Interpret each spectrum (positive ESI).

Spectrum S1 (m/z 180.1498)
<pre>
70.0655 = 20.67 C4H8N+ loss of C6H10N2
94.0653 = 4.17 C6H8N+ loss of C4H10N2
111.0919 = 100.00 C6H11N2+ loss of C4H7N
112.0883 = 1.83
112.0953 = 11.78
122.0607 = 1.66
135.0555 = 1.82
136.0762 = 3.15
153.1021 = 3.57
163.0870 = 4.80
163.1233 = 2.84
164.0704 = 4.52
164.1071 = 2.63
180.1499 = 76.12 C10H18N3+ precursor
</pre>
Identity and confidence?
Composition C10H18N3+; not identified further. Estimated probability 0.99. Eluted at 38 s.

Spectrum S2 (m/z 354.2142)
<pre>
70.0655 = 100.00 C4H8N+
72.0811 = 22.63 C4H10N+
86.0602 = 6.06 C4H8NO+
115.0869 = 12.99 C5H11N2O+
116.0710 = 8.95 C5H10NO2+
127.0870 = 43.70 C6H11N2O+
129.1025 = 71.19 C6H13N2O+
141.1023 = 8.95 C7H13N2O+
155.0820 = 39.60 C7H11N2O2+ loss of C9H17N3O2
169.0973 = 12.11 C8H13N2O2+ loss of C8H15N3O2
173.0925 = 11.46 C7H13N2O3+ loss of C9H15N3O
183.0776 = 6.24 C8H11N2O3+ loss of C8H17N3O
209.0921 = 20.34 C10H13N2O3+ loss of C6H15N3O
226.1186 = 10.77 C10H16N3O3+ loss of C6H12N2O
</pre>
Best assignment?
C16H28N5O4+; most likely C16H27N5O4 as [M+H]+. No structure assigned. Estimated probability 0.94. Eluted at 39 s.
Possible structures for C16H27N5O4 [M+H]+ (probability): CC(NC(=O)C1CCCN1C(=O)CN)C(=O)NCC(=O)N1CCCC1 (in silico) (9%) | CNC(=O)C1CCCN1C(=O)C(C)NC(=O)C1CCCN1C(=O)CN (in silico) (3%) | none of these (88%)

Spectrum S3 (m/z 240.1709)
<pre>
70.0655 = 46.29 C4H8N+ loss of C8H14N2O2
72.0809 = 5.90 C4H10N+ loss of C8H12N2O2
84.0808 = 6.84 C5H10N+ loss of C7H12N2O2
86.0966 = 6.45 C5H12N+ loss of C7H10N2O2
98.0602 = 25.34 C5H8NO+ loss of C7H14N2O
115.0869 = 16.98 C5H11N2O+ loss of C7H11NO
120.0808 = 6.41 C8H10N+ loss of C4H12N2O2
126.0554 = 11.32 C6H8NO2+ loss of C6H14N2
127.0868 = 36.08 C6H11N2O+ loss of C6H11NO
129.1028 = 8.86 C6H13N2O+ loss of C6H9NO
195.1130 = 7.41 C10H15N2O2+ loss of C2H7N
222.1251 = 18.95
223.1080 = 6.20
240.1710 = 100.00 C12H22N3O2+ precursor
</pre>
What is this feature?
Ion formula probably C12H22N3O2+. Estimated probability 0.69. Eluted at 39 s.

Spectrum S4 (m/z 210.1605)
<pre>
70.0655 = 30.91 C4H8N+ loss of C7H12N2O
82.0652 = 5.20 C5H8N+ loss of C6H12N2O
84.0445 = 9.44 C4H6NO+ loss of C7H14N2
98.0603 = 7.83 C5H8NO+ loss of C6H12N2
99.0918 = 17.97 C5H11N2+ loss of C6H9NO
149.0600 = 9.25
151.0869 = 5.36 C8H11N2O+ loss of C3H9N
165.1024 = 11.07 C9H13N2O+ loss of C2H7N
179.0827 = 5.29
182.1662 = 7.37 C10H20N3+ loss of CO
192.1151 = 6.10
193.0981 = 8.97
193.1339 = 27.27 C11H17N2O+ loss of NH3
210.1609 = 100.00 C11H20N3O+ precursor
</pre>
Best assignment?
Composition C11H20N3O+; not identified further. Estimated probability 0.91. Eluted at 38 s.

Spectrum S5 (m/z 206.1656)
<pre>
70.0656 = 18.80 C4H8N+ loss of C8H12N2
82.0652 = 3.20
84.0812 = 2.62
109.0763 = 100.00 C6H9N2+ loss of C6H11N
110.0798 = 2.45
110.0967 = 19.01 C7H12N+ loss of C5H8N2
123.0919 = 31.88 C7H11N2+ loss of C5H9N
137.1077 = 6.31 C8H13N2+ loss of C4H7N
148.0637 = 3.13
161.1079 = 2.74
179.1548 = 78.71 C11H19N2+ loss of HCN
180.1584 = 3.71
189.1033 = 9.07
206.1658 = 26.03 C12H20N3+ precursor
</pre>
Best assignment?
Composition C12H20N3+; not identified further. Estimated probability 0.95. Eluted at 37 s.

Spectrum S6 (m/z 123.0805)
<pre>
53.9396 = 2.55
55.9015 = 1.83
67.0545 = 4.45 C5H7+ loss of C3H4O
72.9375 = 5.85
79.0546 = 11.44 C6H7+ loss of C2H4O
95.0495 = 2.51 C6H7O+ loss of C2H4
95.0857 = 10.25 C7H11+ loss of CO
105.0336 = 2.96
123.0807 = 100.00 C8H11O+ precursor
</pre>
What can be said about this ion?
C8H11O+; most likely C8H10O as [M+H]+. No structure assigned. Estimated probability 0.97. Eluted at 34 s.

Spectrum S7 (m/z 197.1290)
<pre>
70.0655 = 36.33 C4H8N+ loss of C6H9NO2
72.0811 = 10.34 C4H10N+ loss of C6H7NO2
84.0809 = 22.03 C5H10N+ loss of C5H7NO2
98.0601 = 9.52 C5H8NO+ loss of C5H9NO
137.0711 = 9.22 C7H9N2O+ loss of C3H8O
151.0863 = 20.67 C8H11N2O+ loss of C2H6O
152.0710 = 38.01 C8H10NO2+ loss of C2H7N
162.0549 = 20.21
167.1189 = 16.04 C9H15N2O+ loss of CH2O
169.0974 = 21.56 C8H13N2O2+ loss of C2H4
179.0817 = 25.44
179.1179 = 42.72 C10H15N2O+ loss of H2O
180.1018 = 12.59 C10H14NO2+ loss of NH3
197.1287 = 100.00 C10H17N2O2+ precursor
</pre>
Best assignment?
Composition C10H17N2O2+; not identified further. Estimated probability 0.97. Eluted at 40 s.

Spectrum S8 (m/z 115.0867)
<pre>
55.0548 = 16.76 C4H7+ loss of CH4N2O
59.0609 = 4.14 C2H7N2+ loss of C3H4O
69.0702 = 2.63
70.0655 = 23.28 C4H8N+ loss of CH3NO
71.0495 = 2.87
71.0861 = 2.60
72.0811 = 60.00 C4H10N+ loss of HNCO
72.9374 = 3.67
86.0604 = 3.41 C4H8NO+ loss of CH3N
97.0649 = 7.89
98.0602 = 73.11 C5H8NO+ loss of NH3
98.0966 = 18.69
105.8679 = 2.31
115.0869 = 100.00 C5H11N2O+ precursor
</pre>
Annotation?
Composition C5H11N2O+; not identified further. Estimated probability 1.00. Eluted at 35 s.

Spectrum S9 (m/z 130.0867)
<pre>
55.0185 = 6.13 C3H3O+ loss of C3H9NO
56.0500 = 26.54 C3H6N+ loss of C3H6O2
70.0656 = 15.92 C4H8N+ loss of C2H4O2
71.0495 = 100.00 C4H7O+ loss of C2H5NO
72.0812 = 13.87 C4H10N+ loss of C2H2O2
84.0811 = 12.51 C5H10N+ loss of CH2O2
85.0650 = 7.48 C5H9O+ loss of CH3NO
88.9529 = 5.28
97.0078 = 6.12
98.0602 = 75.05 C5H8NO+ loss of CH4O
99.0444 = 10.56 C5H7O2+ loss of CH5N
112.0762 = 6.06 C6H10NO+ loss of H2O
113.0599 = 19.90 C6H9O2+ loss of NH3
130.0867 = 41.77 C6H12NO2+ precursor
</pre>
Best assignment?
Composition C6H12NO2+; not identified further. Estimated probability 1.00. Eluted at 36 s.

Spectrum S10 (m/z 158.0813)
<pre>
55.9350 = 4.43
70.0655 = 61.77 C4H8N+ loss of C3H4O3
72.0814 = 3.85
98.0602 = 6.67 C5H8NO+ loss of C2H4O2
99.0445 = 3.38
106.9922 = 11.61
112.0759 = 66.99 C6H10NO+ loss of CH2O2
116.0709 = 17.82 C5H10NO2+ loss of C2H2O
125.0031 = 6.09
128.9509 = 10.76
129.1027 = 9.16
135.9458 = 4.98
140.0710 = 100.00 C7H10NO2+ loss of H2O
158.0816 = 19.93 C7H12NO3+ precursor
</pre>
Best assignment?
C7H12NO3+; most likely C7H11NO3 as [M+H]+. No structure assigned. Estimated probability 0.97. Eluted at 37 s.
Possible structures for C7H11NO3 [M+H]+ (probability): N-acetylproline, CC(=O)N1CCCC1C(=O)O (45%) | none of these (55%)

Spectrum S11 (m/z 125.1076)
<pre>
55.0548 = 10.46 C4H7+ loss of C3H6N2
56.0500 = 11.04 C3H6N+ loss of C4H7N
69.0339 = 20.14
69.0703 = 8.79 C5H9+ loss of C2H4N2
70.0656 = 100.00 C4H8N+ loss of C3H5N
81.0700 = 16.38 C6H9+ loss of CH4N2
82.0655 = 24.91 C5H8N+ loss of C2H5N
84.0810 = 40.09 C5H10N+ loss of C2H3N
84.9599 = 14.18
99.0442 = 77.44
99.0917 = 18.92 C5H11N2+ loss of C2H2
110.0604 = 9.89
110.0965 = 12.09
111.0441 = 13.84
</pre>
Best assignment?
Composition C7H13N2+; not identified further. Estimated probability 0.92. Eluted at 36 s.

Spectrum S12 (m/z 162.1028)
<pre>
68.0947 = 1.03
70.0656 = 1.38 C4H8N+ loss of C5H4N2
95.0603 = 5.09 C5H7N2+ loss of C4H5N
105.0337 = 3.74
135.0919 = 2.18 C8H11N2+ loss of HCN
145.0773 = 1.35 C9H9N2+ loss of NH3
162.1027 = 100.00 C9H12N3+ precursor
</pre>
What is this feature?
Composition C9H12N3+; not identified further. Estimated probability 0.95. Eluted at 38 s.
Possible structures for C9H11N3 [M+H]+ (probability): 1-pyridin-3-ylpyrrolidin-2-imine, N=C1CCCN1c1cccnc1 (6%) | N-(3,4-dihydro-2H-pyrrol-5-yl)pyridin-3-amine, c1cncc(NC2=NCCC2)c1 (4%) | c1ccc(NC2=NCCC2)nc1 (in silico) (3%) | none of these (87%)

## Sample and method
Source: Homo sapiens
MS platform: Q Exactive
Preparation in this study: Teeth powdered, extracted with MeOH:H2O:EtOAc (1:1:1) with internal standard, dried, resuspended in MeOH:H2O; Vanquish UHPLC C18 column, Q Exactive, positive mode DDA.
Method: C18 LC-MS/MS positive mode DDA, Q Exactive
Material: tooth crown (enamel and dentin)
Treatment: hydrogen peroxide bleaching
Title: phase 3 300 human teeth samples
